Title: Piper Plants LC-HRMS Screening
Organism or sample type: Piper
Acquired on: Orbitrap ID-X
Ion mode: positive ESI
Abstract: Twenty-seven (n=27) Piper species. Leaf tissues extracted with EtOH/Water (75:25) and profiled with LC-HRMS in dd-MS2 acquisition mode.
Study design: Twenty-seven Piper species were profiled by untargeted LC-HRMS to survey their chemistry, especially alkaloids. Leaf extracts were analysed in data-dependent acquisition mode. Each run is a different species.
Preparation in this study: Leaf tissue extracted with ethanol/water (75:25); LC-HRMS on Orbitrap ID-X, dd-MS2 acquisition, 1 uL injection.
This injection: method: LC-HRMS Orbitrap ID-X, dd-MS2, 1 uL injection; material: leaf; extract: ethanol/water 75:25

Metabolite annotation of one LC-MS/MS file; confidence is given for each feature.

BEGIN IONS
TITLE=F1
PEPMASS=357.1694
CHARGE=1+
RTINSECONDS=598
151.075 100 C9H11O2+
137.059 72 C8H9O2+
167.070 53 C9H11O3+
171.080 15 C12H11O+
175.075 13 C11H11O2+
202.098 13 C13H14O2+•
201.091 12 C13H13O2+
203.106 11 C13H15O2+
181.086 9 C10H13O3+
91.054 9 C7H7+
END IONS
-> Composition C21H25O5+; not identified further.

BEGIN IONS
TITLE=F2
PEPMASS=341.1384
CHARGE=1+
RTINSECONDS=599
163.075 100 C10H11O2+
165.055 43 C9H9O3+
133.028 34 C8H5O2+
137.060 29 C8H9O2+
135.044 28 C8H7O2+
133.065 20 C9H9O+
121.101 20 C9H13+
177.055 17 C10H9O3+
105.070 14 C8H9+
203.180 11
END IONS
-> Composition C20H21O5+; not identified further.

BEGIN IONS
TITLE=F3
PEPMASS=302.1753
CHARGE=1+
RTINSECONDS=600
131.049 100 C9H7O+
187.075 32 C12H11O2+
103.054 31 C8H7+
161.060 19 C10H9O2+
81.070 16 C6H9+
135.044 13 C8H7O2+
157.065 12 C11H9O+
57.070 12 C4H9+
129.070 10 C10H9+
74.096 7 C4H12N+
END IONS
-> Composition C18H24NO3+; not identified further. Likely class: Benzodioxoles.

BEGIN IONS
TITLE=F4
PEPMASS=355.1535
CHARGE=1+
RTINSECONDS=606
167.070 100 C9H11O3+
149.059 81 C9H9O2+
135.044 23 C8H7O2+
149.023 19 C8H5O3+
165.055 15 C9H9O3+
181.086 14 C10H13O3+
171.080 11 C12H11O+
201.091 11 C13H13O2+
173.060 10 C11H9O2+
139.075 9 C8H11O2+
END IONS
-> Composition C21H23O5+; not identified further.

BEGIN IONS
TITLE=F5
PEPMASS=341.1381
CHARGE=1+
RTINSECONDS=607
151.075 100 C9H11O2+
137.060 62 C8H9O2+
163.075 55 C10H11O2+
165.091 32 C10H13O2+
165.055 24 C9H9O3+
135.044 21 C8H7O2+
217.122 21 C14H17O2+
133.028 18 C8H5O2+
133.065 12 C9H9O+
202.099 12 C13H14O2+•
END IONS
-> Composition C20H21O5+; not identified further.

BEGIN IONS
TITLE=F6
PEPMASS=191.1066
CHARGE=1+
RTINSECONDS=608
91.054 100 C7H7+
160.088 94 C11H12O+•
145.065 81 C10H9O+ (loss of C2H6O)
105.070 63 C8H9+ (loss of C4H6O2)
121.065 63 C8H9O+ (loss of C4H6O)
133.065 54 C9H9O+ (loss of C3H6O)
117.070 36 C9H9+ (loss of C3H6O2)
107.049 35 C7H7O+ (loss of C5H8O)
129.070 34 C10H9+ (loss of C2H6O2)
159.080 33 C11H11O+ (loss of CH4O)
END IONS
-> Composition C12H15O2+; not identified further.

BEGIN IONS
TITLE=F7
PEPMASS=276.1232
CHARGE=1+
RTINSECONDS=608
205.050 100 C11H9O4+ (loss of C4H9N)
190.026 55 C10H6O4+•
98.060 38 C5H8NO+
135.044 23 C8H7O2+
70.065 16 C4H8N+
175.039 15 C10H7O3+
162.031 11 C9H6O3+•
56.965 9
147.044 9 C9H7O2+
119.049 5 C8H7O+
END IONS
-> Ion C15H18NO4+, likely [M+H]+ of C15H17NO4; structure open.
Chance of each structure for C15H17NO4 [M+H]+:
COc1cc2c(cc1C=CC(=O)N1CCCC1)OCO2 (0.49)
COc1cc(C=CC(=O)N2CCCC2)cc2c1OCO2 (0.05)
something else (0.46)

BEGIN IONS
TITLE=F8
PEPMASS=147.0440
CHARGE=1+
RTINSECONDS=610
91.054 100 C7H7+ (loss of C2O2)
119.049 36 C8H7O+ (loss of CO)
65.038 19 C5H5+ (loss of C4H2O2)
64.927 12
147.044 9 C9H7O2+ (precursor)
68.997 2
END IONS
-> Composition C9H7O2+; not identified further.

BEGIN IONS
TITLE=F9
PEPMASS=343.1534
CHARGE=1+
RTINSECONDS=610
67.054 100 C5H7+
95.049 94 C6H7O+
233.081 44 C13H13O4+
151.075 36 C9H11O2+
255.138 36 C17H19O2+ (loss of C3H4O3)
189.091 22 C12H13O2+
203.107 22 C13H15O2+
215.107 18 C14H15O2+
177.091 16 C11H13O2+
240.114 15 C16H16O2+•
END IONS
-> Composition C20H23O5+; not identified further.

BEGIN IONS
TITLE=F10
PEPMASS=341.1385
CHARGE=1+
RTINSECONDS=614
151.075 100 C9H11O2+
137.060 68 C8H9O2+
163.075 62 C10H11O2+
165.091 33 C10H13O2+
165.055 27 C9H9O3+
133.028 21 C8H5O2+
217.123 18 C14H17O2+
135.044 15 C8H7O2+
133.065 12 C9H9O+
177.055 11 C10H9O3+
END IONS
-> Composition C20H21O5+; not identified further.

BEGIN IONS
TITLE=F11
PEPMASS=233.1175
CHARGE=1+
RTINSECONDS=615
177.055 100 C10H9O3+ (loss of C4H8)
121.065 89 C8H9O+
192.078 40 C11H12O3+•
149.060 12 C9H9O2+ (loss of C5H8O)
103.054 11 C8H7+
93.070 9 C7H9+
91.054 4 C7H7+
108.073 4
198.962 3
145.100 3
END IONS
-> Composition C14H17O3+; not identified further.

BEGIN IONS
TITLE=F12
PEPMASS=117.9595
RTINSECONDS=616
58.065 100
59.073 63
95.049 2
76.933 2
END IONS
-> Unassigned.

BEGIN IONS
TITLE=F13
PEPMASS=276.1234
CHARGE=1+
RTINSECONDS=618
205.050 100 C11H9O4+ (loss of C4H9N)
190.026 50 C10H6O4+•
98.060 39 C5H8NO+
135.044 20 C8H7O2+
175.039 14 C10H7O3+
70.065 11 C4H8N+
147.044 7 C9H7O2+
162.031 7
208.883 5
180.888 5
END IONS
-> Ion C15H18NO4+, likely [M+H]+ of C15H17NO4; structure open.
Chance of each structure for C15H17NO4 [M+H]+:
COc1cc2c(cc1C=CC(=O)N1CCCC1)OCO2 (0.49)
COc1cc(C=CC(=O)N2CCCC2)cc2c1OCO2 (0.05)
something else (0.46)

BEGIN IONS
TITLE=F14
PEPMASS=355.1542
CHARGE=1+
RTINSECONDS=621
149.023 100 C8H5O3+
165.055 57 C9H9O3+
135.044 12 C8H7O2+
214.874 6
314.115 6
149.060 5 C9H9O2+
308.898 4
165.089 3
267.067 3
END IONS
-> Composition C21H23O5+; not identified further.

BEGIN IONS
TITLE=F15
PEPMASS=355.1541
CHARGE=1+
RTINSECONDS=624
149.023 100 C8H5O3+
181.086 39 C10H13O3+
201.091 22 C13H13O2+
165.055 21 C9H9O3+
167.070 20 C9H11O3+
135.044 18 C8H7O2+
149.060 12 C9H9O2+
233.117 10 C14H17O3+
173.096 9 C12H13O+
171.080 7 C12H11O+
END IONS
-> Composition C21H23O5+; not identified further. Likely class: Furanoid lignans.

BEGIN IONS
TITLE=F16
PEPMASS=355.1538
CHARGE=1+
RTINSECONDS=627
181.086 100 C10H13O3+
149.023 92 C8H5O3+
167.070 55 C9H11O3+
201.091 54 C13H13O2+
171.080 28 C12H11O+
143.086 17 C11H11+
135.044 13 C8H7O2+
165.055 13 C9H9O3+
149.060 11 C9H9O2+
166.063 8
END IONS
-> Composition C21H23O5+; not identified further. Likely class: Furanoid lignans.

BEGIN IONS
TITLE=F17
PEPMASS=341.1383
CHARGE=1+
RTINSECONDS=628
163.075 100 C10H11O2+
165.055 43 C9H9O3+
133.028 35 C8H5O2+
135.044 29 C8H7O2+
137.059 26 C8H9O2+
177.055 21 C10H9O3+
133.065 21 C9H9O+
105.069 15 C8H9+
153.054 8 C8H9O3+
154.122 6
END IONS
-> Composition C20H21O5+; not identified further.
Chance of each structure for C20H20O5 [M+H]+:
Futoenone, COC1=CC23CC(CC(c4ccc5c(c4)OCO5)C2C)OC3=CC1=O (0.06)
Burchellin, C=CCC12C=C(OC)C(=O)C=C1OC(c1ccc3c(c1)OCO3)C2C (0.04)
C=CCC12C(=O)C=C(OC)C(=O)C1C(c1ccc3c(c1)OCO3)C2C (0.03)
something else (0.87)

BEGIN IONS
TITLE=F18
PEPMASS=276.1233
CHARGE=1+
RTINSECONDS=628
205.050 100 C11H9O4+ (loss of C4H9N)
190.026 51 C10H6O4+•
98.060 31 C5H8NO+
175.039 14 C10H7O3+
70.065 14 C4H8N+
135.044 13 C8H7O2+
147.044 9 C9H7O2+
162.031 7
105.070 5 C8H9+
133.101 5 C10H13+
END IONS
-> Ion C15H18NO4+, likely [M+H]+ of C15H17NO4; structure open.
Chance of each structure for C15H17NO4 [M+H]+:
COc1cc2c(cc1C=CC(=O)N1CCCC1)OCO2 (0.49)
COc1cc(C=CC(=O)N2CCCC2)cc2c1OCO2 (0.05)
something else (0.46)

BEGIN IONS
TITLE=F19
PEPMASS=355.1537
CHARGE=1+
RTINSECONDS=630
149.023 100 C8H5O3+
181.086 17 C10H13O3+
165.055 13 C9H9O3+
201.091 11 C13H13O2+
167.070 11 C9H11O3+
171.081 5 C12H11O+
135.044 5 C8H7O2+
143.086 4
149.060 3
233.096 2
END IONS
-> Composition C21H23O5+; not identified further.

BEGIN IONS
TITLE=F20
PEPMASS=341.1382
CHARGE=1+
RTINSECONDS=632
163.075 100 C10H11O2+
165.054 39 C9H9O3+
133.028 36 C8H5O2+
137.059 27 C8H9O2+
135.044 21 C8H7O2+
133.065 18 C9H9O+
177.055 18 C10H9O3+
105.069 13 C8H9+
153.054 7 C8H9O3+
154.122 6
END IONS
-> Composition C20H21O5+; not identified further.

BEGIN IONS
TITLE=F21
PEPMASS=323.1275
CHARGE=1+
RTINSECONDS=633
205.101 100 C16H13+
135.044 97 C8H7O2+
233.096 86 C17H13O+ (loss of C3H6O3)
282.089 37 C17H14O4+•
190.077 35 C15H10+•
218.073 33 C16H10O+•
137.060 33 C8H9O2+
250.063 28 C16H10O3+•
173.096 27 C12H13O+
173.060 25 C11H9O2+
END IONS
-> Composition C20H19O4+; not identified further.

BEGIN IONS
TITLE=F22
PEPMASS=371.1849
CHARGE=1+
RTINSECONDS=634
165.091 100 C10H13O2+
151.075 90 C9H11O2+
192.078 40 C11H12O3+•
167.070 38 C9H11O3+
218.094 35 C13H14O3+•
202.099 32 C13H14O2+•
330.146 25 C19H22O5+•
315.123 24 C18H19O5+ (loss of C4H8)
162.067 21 C10H10O2+•
193.086 19 C11H13O3+
END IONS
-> Composition C22H27O5+; not identified further.

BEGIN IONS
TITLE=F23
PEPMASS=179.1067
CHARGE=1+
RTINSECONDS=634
151.075 100 C9H11O2+ (loss of C2H4)
91.054 58 C7H7+ (loss of C4H8O2)
121.065 33 C8H9O+ (loss of C3H6O)
107.049 30 C7H7O+ (loss of C4H8O)
55.934 27
136.052 27 C8H8O2+•
138.067 21 C8H10O2+•
95.049 20 C6H7O+ (loss of C5H8O)
147.080 16 C10H11O+ (loss of CH4O)
108.057 15 C7H8O+•
END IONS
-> Ion C11H15O2+, likely [M+H]+ of C11H14O2; structure open.
Chance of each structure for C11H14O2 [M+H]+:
Methyl isoeugenol, CC=Cc1ccc(OC)c(OC)c1 (0.31)
something else (0.69)

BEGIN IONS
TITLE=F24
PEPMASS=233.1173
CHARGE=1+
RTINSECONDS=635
177.055 100 C10H9O3+ (loss of C4H8)
121.065 79 C8H9O+
202.099 70 C13H14O2+•
173.096 69 C12H13O+ (loss of C2H4O2)
158.072 52 C11H10O+•
192.078 45 C11H12O3+•
187.075 42 C12H11O2+ (loss of C2H6O)
203.070 27 C12H11O3+ (loss of C2H6)
201.091 23 C13H13O2+ (loss of CH4O)
159.080 22 C11H11O+ (loss of C3H6O2)
END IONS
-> Composition C14H17O3+; not identified further.

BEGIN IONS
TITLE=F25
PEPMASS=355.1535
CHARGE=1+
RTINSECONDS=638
135.044 100 C8H7O2+
149.060 83 C9H9O2+
314.114 58 C18H18O5+•
167.070 38 C9H11O3+
218.094 35 C13H14O3+•
299.091 33 C17H15O5+ (loss of C4H8)
179.070 30 C10H11O3+
192.078 28 C11H12O3+•
267.065 27 C16H11O4+ (loss of C5H12O)
201.091 26 C13H13O2+
END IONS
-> Composition C21H23O5+; not identified further.

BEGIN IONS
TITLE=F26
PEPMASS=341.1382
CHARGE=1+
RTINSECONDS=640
163.075 100 C10H11O2+
107.049 95 C7H7O+
178.099 45 C11H14O2+•
165.055 26 C9H9O3+
137.060 20 C8H9O2+
151.075 20 C9H11O2+
133.028 20 C8H5O2+
135.044 16 C8H7O2+
203.107 15 C13H15O2+
188.083 14 C12H12O2+•
END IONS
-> Composition C20H21O5+; not identified further.

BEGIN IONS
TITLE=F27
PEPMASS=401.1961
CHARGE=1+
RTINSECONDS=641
192.078 100 C11H12O3+•
181.086 94 C10H13O3+
195.102 69 C11H15O3+
202.099 51 C13H14O2+•
218.094 45 C13H14O3+•
233.117 42 C14H17O3+
167.070 39 C9H11O3+
166.063 28 C9H10O3+•
176.083 27 C11H12O2+•
201.091 26 C13H13O2+
END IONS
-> Composition C23H29O6+; not identified further.

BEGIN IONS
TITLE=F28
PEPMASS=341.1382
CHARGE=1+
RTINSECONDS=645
163.075 100 C10H11O2+
165.054 63 C9H9O3+
133.028 39 C8H5O2+
135.044 38 C8H7O2+
137.060 36 C8H9O2+
123.044 36 C7H7O2+
151.075 28 C9H11O2+
147.044 26 C9H7O2+
133.065 24 C9H9O+
177.055 23 C10H9O3+
END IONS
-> Composition C20H21O5+; not identified further.

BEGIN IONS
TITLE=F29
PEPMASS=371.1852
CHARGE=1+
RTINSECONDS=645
151.075 100 C9H11O2+
179.107 97 C11H15O2+
165.091 18 C10H13O2+
164.083 18 C10H12O2+•
136.052 15 C8H8O2+•
166.094 14
138.067 12 C8H10O2+•
152.079 11
147.080 11 C10H11O+
167.070 9
END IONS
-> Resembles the [M+H]+ spectrum of a known compound (COc1ccc(CC(C)Oc2ccc(C=CC=O)cc2OC)cc1OC, m/z 357.1697); the precursor differs by +CH2. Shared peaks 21, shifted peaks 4. Formula C22H26O5, [M+H]+. Reads as one more CH2 (methylated form or homolog). The scaffold is a hypothesis.

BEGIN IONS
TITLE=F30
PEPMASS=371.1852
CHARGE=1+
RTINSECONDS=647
151.075 100 C9H11O2+
179.107 91 C11H15O2+
166.094 24
165.091 24 C10H13O2+
152.078 18
167.070 17
136.052 14 C8H8O2+•
167.097 14
164.083 14 C10H12O2+•
168.074 14
END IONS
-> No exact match. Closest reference: a known compound, COc1ccc(CC(C)Oc2ccc(C=CC=O)cc2OC)cc1OC ([M+H]+ 357.1697), shifted by +14.0157 (+CH2). (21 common, 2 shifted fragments) Likely C22H26O5, observed as [M+H]+. Treat the relationship as a lead only.

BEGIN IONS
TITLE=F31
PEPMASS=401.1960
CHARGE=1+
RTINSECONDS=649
181.086 100 C10H13O3+
195.102 91 C11H15O3+
167.070 65 C9H11O3+
202.099 64 C13H14O2+•
233.117 47 C14H17O3+
201.091 47 C13H13O2+
166.063 27 C9H10O3+•
218.094 27 C13H14O3+•
173.096 24 C12H13O+
216.115 22 C14H16O2+•
END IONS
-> Level 3: related to the [M+H-H2O]+ ion of 3,4-dimethyl-2,5-bis(3,4,5-trimethoxyphenyl)oxolane, COc1cc(C2OC(c3cc(OC)c(OC)c(OC)c3)C(C)C2C)cc(OC)c1OC, with -CH2 (-14.0157 Da). 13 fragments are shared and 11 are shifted. Ion formula C23H29O6+. The scaffold is a hypothesis.

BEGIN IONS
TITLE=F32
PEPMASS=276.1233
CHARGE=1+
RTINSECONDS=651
205.050 100 C11H9O4+ (loss of C4H9N)
190.026 52 C10H6O4+•
98.060 34 C5H8NO+
135.044 14 C8H7O2+
175.039 12 C10H7O3+
70.065 11 C4H8N+
162.031 9
147.044 7 C9H7O2+
119.049 5 C8H7O+
180.888 3
END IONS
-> Ion C15H18NO4+, likely [M+H]+ of C15H17NO4; structure open.
Chance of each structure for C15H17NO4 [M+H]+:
COc1cc2c(cc1C=CC(=O)N1CCCC1)OCO2 (0.49)
COc1cc(C=CC(=O)N2CCCC2)cc2c1OCO2 (0.05)
something else (0.46)

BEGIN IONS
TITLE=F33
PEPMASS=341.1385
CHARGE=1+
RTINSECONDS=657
163.075 100 C10H11O2+
165.055 46 C9H9O3+
133.028 38 C8H5O2+
137.060 29 C8H9O2+
135.044 25 C8H7O2+
133.065 21 C9H9O+
177.055 18 C10H9O3+
105.070 12 C8H9+
153.055 9 C8H9O3+
154.123 8
END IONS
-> Composition C20H21O5+; not identified further.
Chance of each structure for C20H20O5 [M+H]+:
Futoenone, COC1=CC23CC(CC(c4ccc5c(c4)OCO5)C2C)OC3=CC1=O (0.06)
Burchellin, C=CCC12C=C(OC)C(=O)C=C1OC(c1ccc3c(c1)OCO3)C2C (0.04)
C=CCC12C(=O)C=C(OC)C(=O)C1C(c1ccc3c(c1)OCO3)C2C (0.03)
something else (0.87)

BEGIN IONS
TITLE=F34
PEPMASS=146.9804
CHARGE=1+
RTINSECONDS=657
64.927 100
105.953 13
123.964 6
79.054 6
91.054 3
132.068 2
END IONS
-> Not annotated.

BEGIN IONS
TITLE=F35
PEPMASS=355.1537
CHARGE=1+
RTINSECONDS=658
149.060 100 C9H9O2+
135.044 92 C8H7O2+
167.070 55 C9H11O3+
201.091 27 C13H13O2+
151.075 23 C9H11O2+
165.091 22 C10H13O2+
173.060 18 C11H9O2+
202.099 15 C13H14O2+•
171.080 14 C12H11O+
181.086 12 C10H13O3+
END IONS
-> Composition C21H23O5+; not identified further.

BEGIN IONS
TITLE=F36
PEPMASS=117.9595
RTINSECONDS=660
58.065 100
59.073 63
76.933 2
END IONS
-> No annotation.

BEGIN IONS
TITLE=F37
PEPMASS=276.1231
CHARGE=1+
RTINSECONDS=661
205.049 100 C11H9O4+ (loss of C4H9N)
190.026 47 C10H6O4+•
98.060 38 C5H8NO+
135.044 13 C8H7O2+
175.039 13 C10H7O3+
70.065 11 C4H8N+
147.044 6 C9H7O2+
162.031 6
208.883 3
119.049 3
END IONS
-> Ion C15H18NO4+, likely [M+H]+ of C15H17NO4; structure open.
Chance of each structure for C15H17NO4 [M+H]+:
COc1cc2c(cc1C=CC(=O)N1CCCC1)OCO2 (0.49)
COc1cc(C=CC(=O)N2CCCC2)cc2c1OCO2 (0.05)
something else (0.46)

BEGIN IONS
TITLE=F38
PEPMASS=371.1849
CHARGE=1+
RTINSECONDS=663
330.146 100 C19H22O5+•
151.075 87 C9H11O2+
133.065 82 C9H9O+
315.123 80 C18H19O5+ (loss of C4H8)
162.068 68 C10H10O2+•
179.070 68 C10H11O3+
193.086 66 C11H13O3+
161.060 63 C10H9O2+
165.091 58 C10H13O2+
283.097 50
END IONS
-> Composition C22H27O5+; not identified further.
